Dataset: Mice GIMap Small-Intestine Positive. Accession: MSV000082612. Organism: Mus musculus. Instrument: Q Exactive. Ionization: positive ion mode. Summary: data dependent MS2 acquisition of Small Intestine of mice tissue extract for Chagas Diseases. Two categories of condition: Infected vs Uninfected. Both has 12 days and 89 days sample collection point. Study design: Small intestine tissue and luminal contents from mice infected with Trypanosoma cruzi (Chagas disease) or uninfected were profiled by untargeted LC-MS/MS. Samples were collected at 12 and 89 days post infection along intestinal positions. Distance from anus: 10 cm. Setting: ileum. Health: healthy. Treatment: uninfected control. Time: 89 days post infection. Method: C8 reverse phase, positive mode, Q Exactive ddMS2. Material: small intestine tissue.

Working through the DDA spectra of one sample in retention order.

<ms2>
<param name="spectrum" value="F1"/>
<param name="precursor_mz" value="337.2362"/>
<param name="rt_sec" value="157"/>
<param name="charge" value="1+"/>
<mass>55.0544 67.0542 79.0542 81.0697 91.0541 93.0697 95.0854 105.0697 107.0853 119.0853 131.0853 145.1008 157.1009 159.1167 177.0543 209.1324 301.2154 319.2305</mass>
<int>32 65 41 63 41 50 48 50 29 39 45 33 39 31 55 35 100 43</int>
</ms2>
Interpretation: Ion C20H33O4+, likely [M+H]+ of C20H32O4; structure open.
Peak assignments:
- m/z 301.2154 C20H29O2+ (loss of 2 H2O)
- m/z 177.0543 C10H9O3+
- m/z 159.1167 C12H15+
- m/z 157.1009 C12H13+
- m/z 145.1008 C11H13+
- m/z 131.0853 C10H11+
- m/z 119.0853 C9H11+
- m/z 107.0853 C8H11+
- m/z 105.0697 C8H9+
- m/z 95.0854 C7H11+
- m/z 93.0697 C7H9+
- m/z 91.0541 C7H7+
- m/z 81.0697 C6H9+
- m/z 79.0542 C6H7+
- m/z 67.0542 C5H7+
- m/z 55.0544 C4H7+
Structure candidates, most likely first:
- 0.28 PGB1, CCCCCC(O)C=CC1=C(CCCCCCC(=O)O)C(=O)CC1 as [M+H]+
- 0.27 dinoprost, CCCCCC(O)C=CC1C(O)CC(O)C1CC=CCCCC(=O)O as [M+H-H2O]+
- 0.03 CCC(O)C=CC1C(O)CC(O)C1CC=CCCCCCCC(=O)O as [M+H-H2O]+
- 0.42 something else

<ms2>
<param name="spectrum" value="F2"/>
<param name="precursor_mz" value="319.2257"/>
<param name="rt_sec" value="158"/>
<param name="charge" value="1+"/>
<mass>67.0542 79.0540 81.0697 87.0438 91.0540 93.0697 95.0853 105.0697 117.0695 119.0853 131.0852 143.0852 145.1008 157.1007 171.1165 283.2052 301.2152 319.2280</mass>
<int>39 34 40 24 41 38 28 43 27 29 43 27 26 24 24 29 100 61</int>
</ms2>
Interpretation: Putatively PGB1 (C20H32O4, [M+H-H2O]+): CCCCCC(O)C=CC1=C(CCCCCCC(=O)O)C(=O)CC1.
Peak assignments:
- m/z 319.2280 C20H31O3+ (precursor)
- m/z 301.2152 C20H29O2+ (loss of H2O)
- m/z 283.2052 C20H27O+ (loss of 2 H2O)
- m/z 171.1165 C13H15+
- m/z 157.1007 C12H13+
- m/z 145.1008 C11H13+
- m/z 143.0852 C11H11+
- m/z 131.0852 C10H11+
- m/z 119.0853 C9H11+
- m/z 117.0695 C9H9+
- m/z 105.0697 C8H9+
- m/z 95.0853 C7H11+
- m/z 93.0697 C7H9+
- m/z 91.0540 C7H7+
- m/z 87.0438 C4H7O2+
- m/z 81.0697 C6H9+
- m/z 79.0540 C6H7+
- m/z 67.0542 C5H7+

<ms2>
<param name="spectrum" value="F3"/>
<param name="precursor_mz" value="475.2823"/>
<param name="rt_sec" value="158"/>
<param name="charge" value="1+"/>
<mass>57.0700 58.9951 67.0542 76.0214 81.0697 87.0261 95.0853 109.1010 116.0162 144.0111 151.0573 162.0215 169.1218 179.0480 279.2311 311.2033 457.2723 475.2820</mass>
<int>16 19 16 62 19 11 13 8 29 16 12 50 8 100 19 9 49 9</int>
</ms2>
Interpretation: Best ion formula, uncertain: C23H43N2O6S+. Class: Carboxylic acids and derivatives.
Peak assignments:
- m/z 475.2820 C23H43N2O6S+ (precursor)
- m/z 457.2723 C23H41N2O5S+ (loss of H2O)
- m/z 311.2033 C18H31O2S+
- m/z 279.2311 C18H31O2+
- m/z 169.1218 C10H17O2+
- m/z 162.0215 C5H8NO3S+
- m/z 151.0573 C9H11S+
- m/z 144.0111 C5H6NO2S+
- m/z 116.0162 C4H6NOS+
- m/z 109.1010 C8H13+
- m/z 95.0853 C7H11+
- m/z 87.0261 C4H7S+
- m/z 81.0697 C6H9+
- m/z 76.0214 C2H6NS+
- m/z 67.0542 C5H7+
- m/z 58.9951 C2H3S+
- m/z 57.0700 C4H9+

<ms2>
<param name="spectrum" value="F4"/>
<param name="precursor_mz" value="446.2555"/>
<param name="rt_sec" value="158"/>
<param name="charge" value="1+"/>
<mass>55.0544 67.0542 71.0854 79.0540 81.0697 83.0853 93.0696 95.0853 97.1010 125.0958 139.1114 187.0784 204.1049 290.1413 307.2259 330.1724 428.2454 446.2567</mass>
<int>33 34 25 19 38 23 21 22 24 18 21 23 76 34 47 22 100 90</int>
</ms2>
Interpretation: Best ion formula, uncertain: C22H40NO6S+.
Peak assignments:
- m/z 446.2567 C22H40NO6S+ (precursor)
- m/z 428.2454 C22H38NO5S+ (loss of H2O)
- m/z 330.1724 C16H28NO4S+
- m/z 307.2259 C19H31O3+
- m/z 290.1413 C13H24NO4S+
- m/z 204.1049 C9H18NO2S+
- m/z 187.0784 C9H15O2S+
- m/z 139.1114 C9H15O+
- m/z 125.0958 C8H13O+
- m/z 97.1010 C7H13+
- m/z 95.0853 C7H11+
- m/z 93.0696 C7H9+
- m/z 83.0853 C6H11+
- m/z 81.0697 C6H9+
- m/z 79.0540 C6H7+
- m/z 71.0854 C5H11+
- m/z 67.0542 C5H7+
- m/z 55.0544 C4H7+

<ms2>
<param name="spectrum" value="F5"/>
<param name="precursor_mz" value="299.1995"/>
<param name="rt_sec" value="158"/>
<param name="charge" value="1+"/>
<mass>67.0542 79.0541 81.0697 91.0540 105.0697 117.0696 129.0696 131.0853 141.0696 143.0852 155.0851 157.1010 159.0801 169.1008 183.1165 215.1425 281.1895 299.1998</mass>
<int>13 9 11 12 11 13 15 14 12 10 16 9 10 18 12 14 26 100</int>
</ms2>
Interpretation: The ion is C20H27O2+.
Peak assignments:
- m/z 299.1998 C20H27O2+ (precursor)
- m/z 281.1895 C20H25O+ (loss of H2O)
- m/z 215.1425 C15H19O+ (loss of C5H8O)
- m/z 183.1165 C14H15+
- m/z 169.1008 C13H13+
- m/z 159.0801 C11H11O+
- m/z 157.1010 C12H13+
- m/z 155.0851 C12H11+
- m/z 143.0852 C11H11+
- m/z 141.0696 C11H9+
- m/z 131.0853 C10H11+
- m/z 129.0696 C10H9+
- m/z 117.0696 C9H9+
- m/z 105.0697 C8H9+
- m/z 91.0540 C7H7+
- m/z 81.0697 C6H9+
- m/z 79.0541 C6H7+
- m/z 67.0542 C5H7+

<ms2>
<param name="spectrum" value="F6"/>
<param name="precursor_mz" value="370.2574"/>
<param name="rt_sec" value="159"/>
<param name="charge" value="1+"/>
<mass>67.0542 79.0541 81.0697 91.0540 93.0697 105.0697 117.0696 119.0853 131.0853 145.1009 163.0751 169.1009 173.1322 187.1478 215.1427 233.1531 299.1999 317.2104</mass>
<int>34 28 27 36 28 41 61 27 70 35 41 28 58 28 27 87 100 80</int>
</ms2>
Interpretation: [M+NH4]+ of C20H32O5: Prostaglandin E2, CCCCCC(O)C=CC1C(O)CC(=O)C1CC=CCCCC(=O)O, or an isomer much like it.
Peak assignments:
- m/z 317.2104 C20H29O3+ (loss of 2 H2O + NH3)
- m/z 299.1999 C20H27O2+ (loss of H9NO3)
- m/z 187.1478 C14H19+
- m/z 173.1322 C13H17+
- m/z 169.1009 C13H13+
- m/z 163.0751 C10H11O2+
- m/z 145.1009 C11H13+
- m/z 131.0853 C10H11+
- m/z 119.0853 C9H11+
- m/z 117.0696 C9H9+
- m/z 105.0697 C8H9+
- m/z 93.0697 C7H9+
- m/z 91.0540 C7H7+
- m/z 81.0697 C6H9+
- m/z 79.0541 C6H7+
- m/z 67.0542 C5H7+
Structure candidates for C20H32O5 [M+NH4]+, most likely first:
- 0.34 Prostaglandin E2, CCCCCC(O)C=CC1C(O)CC(=O)C1CC=CCCCC(=O)O
- 0.06 PGI2, CCCCCC(O)C=CC1C(O)CC2OC(=CCCCC(=O)O)CC21
- 0.06 CCCCCC=CCC(O)C=CC1C(=O)CC(O)C1CCCC(=O)O
- 0.04 CCCCC(O)CC=CC1C(O)CC(=O)C1CC=CCCCC(=O)O
- 0.03 CCCCCC(O)C=CC1C(O)CC2OCC(=CCCCC(=O)O)C21
- 0.47 something else

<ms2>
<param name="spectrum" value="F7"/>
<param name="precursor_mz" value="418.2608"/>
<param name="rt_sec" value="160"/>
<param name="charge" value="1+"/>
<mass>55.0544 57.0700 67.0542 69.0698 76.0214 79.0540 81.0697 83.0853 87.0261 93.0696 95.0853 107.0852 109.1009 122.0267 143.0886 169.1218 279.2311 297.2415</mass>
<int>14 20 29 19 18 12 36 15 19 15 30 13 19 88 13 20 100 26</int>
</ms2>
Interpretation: Ion C21H40NO5S+, likely [M+H]+ of C21H39NO5S; structure open.
Peak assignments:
- m/z 297.2415 C18H33O3+
- m/z 279.2311 C18H31O2+
- m/z 169.1218 C10H17O2+
- m/z 143.0886 C8H15S+
- m/z 122.0267 C3H8NO2S+
- m/z 109.1009 C8H13+
- m/z 107.0852 C8H11+
- m/z 95.0853 C7H11+
- m/z 93.0696 C7H9+
- m/z 87.0261 C4H7S+
- m/z 83.0853 C6H11+
- m/z 81.0697 C6H9+
- m/z 79.0540 C6H7+
- m/z 76.0214 C2H6NS+
- m/z 69.0698 C5H9+
- m/z 67.0542 C5H7+
- m/z 57.0700 C4H9+
- m/z 55.0544 C4H7+

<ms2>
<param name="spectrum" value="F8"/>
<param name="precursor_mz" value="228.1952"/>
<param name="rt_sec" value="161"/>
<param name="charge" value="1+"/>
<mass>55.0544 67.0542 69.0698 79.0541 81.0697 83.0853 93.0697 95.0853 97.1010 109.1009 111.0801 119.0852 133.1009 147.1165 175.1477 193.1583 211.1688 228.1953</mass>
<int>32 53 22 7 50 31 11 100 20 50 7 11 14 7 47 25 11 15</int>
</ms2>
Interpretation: The ion is C13H26NO2+.
Peak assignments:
- m/z 228.1953 C13H26NO2+ (precursor)
- m/z 211.1688 C13H23O2+ (loss of NH3)
- m/z 193.1583 C13H21O+ (loss of H2O + NH3)
- m/z 175.1477 C13H19+ (loss of 2 H2O + NH3)
- m/z 147.1165 C11H15+ (loss of C2H11NO2)
- m/z 133.1009 C10H13+ (loss of C3H13NO2)
- m/z 119.0852 C9H11+
- m/z 111.0801 C7H11O+
- m/z 109.1009 C8H13+
- m/z 97.1010 C7H13+
- m/z 95.0853 C7H11+
- m/z 93.0697 C7H9+
- m/z 83.0853 C6H11+
- m/z 81.0697 C6H9+
- m/z 79.0541 C6H7+
- m/z 69.0698 C5H9+
- m/z 67.0542 C5H7+
- m/z 55.0544 C4H7+
